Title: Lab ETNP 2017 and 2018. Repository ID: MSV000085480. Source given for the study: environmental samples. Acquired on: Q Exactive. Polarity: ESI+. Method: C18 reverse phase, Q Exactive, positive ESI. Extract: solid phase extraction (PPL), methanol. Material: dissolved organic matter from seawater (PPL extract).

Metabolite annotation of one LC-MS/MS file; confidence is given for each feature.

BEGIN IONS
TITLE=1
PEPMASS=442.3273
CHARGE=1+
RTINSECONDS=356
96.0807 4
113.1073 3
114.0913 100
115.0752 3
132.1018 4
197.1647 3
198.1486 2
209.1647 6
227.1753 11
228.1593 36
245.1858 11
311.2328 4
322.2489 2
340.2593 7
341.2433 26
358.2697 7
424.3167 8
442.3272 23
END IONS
Ion C23H44N3O5+, likely [M+H]+ of C23H43N3O5; structure open.
Peaks:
  442.3272: C23H44N3O5+ precursor
  424.3167: C23H42N3O4+
  358.2697: C18H36N3O4+
  341.2433: C18H33N2O4+
  340.2593: C18H34N3O3+
  245.1858: C12H25N2O3+
  228.1593: C12H22NO3+
  227.1753: C12H23N2O2+
  209.1647: C12H21N2O+
  114.0913: C6H12NO+
  96.0807: C6H10N+

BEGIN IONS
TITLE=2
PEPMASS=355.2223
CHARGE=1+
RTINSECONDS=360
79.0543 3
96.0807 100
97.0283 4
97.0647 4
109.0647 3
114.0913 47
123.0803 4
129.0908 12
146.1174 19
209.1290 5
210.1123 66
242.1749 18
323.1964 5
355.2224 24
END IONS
Composition C18H31N2O5+; not identified further.
Peaks:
  355.2224: C18H31N2O5+ precursor
  323.1964: C17H27N2O4+
  242.1749: C13H24NO3+
  210.1123: C11H16NO3+
  209.1290: C11H17N2O2+
  146.1174: C7H16NO2+
  129.0908: C7H13O2+
  114.0913: C6H12NO+
  97.0283: C5H5O2+
  96.0807: C6H10N+

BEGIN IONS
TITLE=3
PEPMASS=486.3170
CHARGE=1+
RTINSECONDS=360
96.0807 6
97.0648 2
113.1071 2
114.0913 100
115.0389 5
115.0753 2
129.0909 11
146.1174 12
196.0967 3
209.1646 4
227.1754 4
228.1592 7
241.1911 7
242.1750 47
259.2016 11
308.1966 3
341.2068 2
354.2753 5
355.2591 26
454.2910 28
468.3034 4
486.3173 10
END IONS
Ion C24H44N3O7+, likely [M+H]+ of C24H43N3O7; structure open.
Chance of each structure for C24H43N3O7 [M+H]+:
  COC(=O)CCCCCNC(=O)CCCCCNC(=O)CCCCCNC(=O)CCCC(=O)O (in silico), p=0.16
  O=C(O)CCCCCNC(=O)CCCCCNC(=O)CCCCCNC(=O)CCCCC(=O)O, p=0.05
  none of these, p=0.79
Peaks:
  486.3173: C24H44N3O7+ precursor
  454.2910: C23H40N3O6+
  355.2591: C19H35N2O4+
  354.2753: C19H36N3O3+
  259.2016: C13H27N2O3+
  242.1750: C13H24NO3+
  241.1911: C13H25N2O2+
  228.1592: C12H22NO3+
  209.1646: C12H21N2O+
  146.1174: C7H16NO2+
  129.0909: C7H13O2+
  115.0389: C5H7O3+
  114.0913: C6H12NO+
  96.0807: C6H10N+

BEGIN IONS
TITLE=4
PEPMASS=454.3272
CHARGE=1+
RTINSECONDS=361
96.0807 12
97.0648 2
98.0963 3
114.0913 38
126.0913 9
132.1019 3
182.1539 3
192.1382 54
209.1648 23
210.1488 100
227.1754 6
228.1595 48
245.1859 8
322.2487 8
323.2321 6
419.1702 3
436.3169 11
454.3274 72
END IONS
Ion C24H44N3O5+, likely [M+H]+ of C24H43N3O5; structure open.
Chance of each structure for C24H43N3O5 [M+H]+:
  O=C1CCCCCNC(=O)CCCCCOC(=O)CCCCCNC(=O)CCCCCN1 (in silico), p=0.10
  none of these, p=0.90
Peaks:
  454.3274: C24H44N3O5+ precursor
  436.3169: C24H42N3O4+
  323.2321: C18H31N2O3+
  322.2487: C18H32N3O2+
  245.1859: C12H25N2O3+
  228.1595: C12H22NO3+
  227.1754: C12H23N2O2+
  210.1488: C12H20NO2+
  209.1648: C12H21N2O+
  192.1382: C12H18NO+
  126.0913: C7H12NO+
  114.0913: C6H12NO+
  96.0807: C6H10N+

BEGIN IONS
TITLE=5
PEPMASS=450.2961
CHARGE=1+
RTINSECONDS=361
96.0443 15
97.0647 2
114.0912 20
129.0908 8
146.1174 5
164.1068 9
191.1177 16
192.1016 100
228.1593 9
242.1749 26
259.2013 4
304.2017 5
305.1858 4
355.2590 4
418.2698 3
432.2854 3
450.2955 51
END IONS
Ion C24H40N3O5+, likely [M+H]+ of C24H39N3O5; structure open.
Peaks:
  450.2955: C24H40N3O5+ precursor
  355.2590: C19H35N2O4+
  304.2017: C17H26N3O2+
  259.2013: C13H27N2O3+
  242.1749: C13H24NO3+
  228.1593: C12H22NO3+
  192.1016: C11H14NO2+
  191.1177: C11H15N2O+
  164.1068: C10H14NO+
  146.1174: C7H16NO2+
  129.0908: C7H13O2+
  114.0912: C6H12NO+
  96.0443: C5H6NO+

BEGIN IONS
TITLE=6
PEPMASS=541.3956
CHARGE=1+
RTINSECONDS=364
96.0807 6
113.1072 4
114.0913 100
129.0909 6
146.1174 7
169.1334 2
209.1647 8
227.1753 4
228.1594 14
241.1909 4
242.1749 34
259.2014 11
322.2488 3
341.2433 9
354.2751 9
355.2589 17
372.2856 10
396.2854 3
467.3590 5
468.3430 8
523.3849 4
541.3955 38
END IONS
Ion C28H53N4O6+, likely [M+H]+ of C28H52N4O6; structure open. Likely class: Fatty Acyls.
Chance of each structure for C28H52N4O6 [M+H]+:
  CCC(=O)NCCCCCC(=O)NCCCCCC(=O)NCCCCCC(=O)NCCCCCC(=O)OC (in silico), p=0.10
  none of these, p=0.90
Peaks:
  541.3955: C28H53N4O6+ precursor
  523.3849: C28H51N4O5+
  468.3430: C25H46N3O5+
  467.3590: C25H47N4O4+
  372.2856: C19H38N3O4+
  355.2589: C19H35N2O4+
  354.2751: C19H36N3O3+
  341.2433: C18H33N2O4+
  259.2014: C13H27N2O3+
  242.1749: C13H24NO3+
  241.1909: C13H25N2O2+
  228.1594: C12H22NO3+
  227.1753: C12H23N2O2+
  209.1647: C12H21N2O+
  146.1174: C7H16NO2+
  129.0909: C7H13O2+
  114.0913: C6H12NO+
  96.0807: C6H10N+

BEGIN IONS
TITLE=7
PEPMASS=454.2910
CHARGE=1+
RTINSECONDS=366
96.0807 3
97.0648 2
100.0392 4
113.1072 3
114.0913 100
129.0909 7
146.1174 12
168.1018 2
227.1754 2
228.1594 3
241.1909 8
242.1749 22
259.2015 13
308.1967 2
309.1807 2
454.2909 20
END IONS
Ion C23H40N3O6+, likely [M+H]+ of C23H39N3O6; structure open.
Chance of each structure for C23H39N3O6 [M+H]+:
  COC(=O)CCCCCNC(=O)CCCCCNC(=O)CCCCCN1C(=O)CCC1=O (in silico), p=0.11
  none of these, p=0.89
Peaks:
  454.2909: C23H40N3O6+ precursor
  259.2015: C13H27N2O3+
  242.1749: C13H24NO3+
  241.1909: C13H25N2O2+
  146.1174: C7H16NO2+
  129.0909: C7H13O2+
  114.0913: C6H12NO+

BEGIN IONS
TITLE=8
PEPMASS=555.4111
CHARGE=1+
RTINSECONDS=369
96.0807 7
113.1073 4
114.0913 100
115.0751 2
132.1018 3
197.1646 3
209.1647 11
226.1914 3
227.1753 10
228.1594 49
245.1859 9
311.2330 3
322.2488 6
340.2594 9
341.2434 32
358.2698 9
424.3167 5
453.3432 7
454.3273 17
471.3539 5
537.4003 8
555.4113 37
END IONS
Ion C29H55N4O6+, likely [M+H]+ of C29H54N4O6; structure open.
Chance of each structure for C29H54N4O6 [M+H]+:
  CCCCC(=O)NCCCCCC(=O)NCCCCCC(=O)NCCCCCC(=O)NCCCCCC(=O)O (in silico), p=0.16
  none of these, p=0.84
Peaks:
  555.4113: C29H55N4O6+ precursor
  537.4003: C29H53N4O5+
  471.3539: C24H47N4O5+
  454.3273: C24H44N3O5+
  453.3432: C24H45N4O4+
  424.3167: C23H42N3O4+
  358.2698: C18H36N3O4+
  341.2434: C18H33N2O4+
  340.2594: C18H34N3O3+
  322.2488: C18H32N3O2+
  245.1859: C12H25N2O3+
  228.1594: C12H22NO3+
  227.1753: C12H23N2O2+
  209.1647: C12H21N2O+
  114.0913: C6H12NO+
  96.0807: C6H10N+
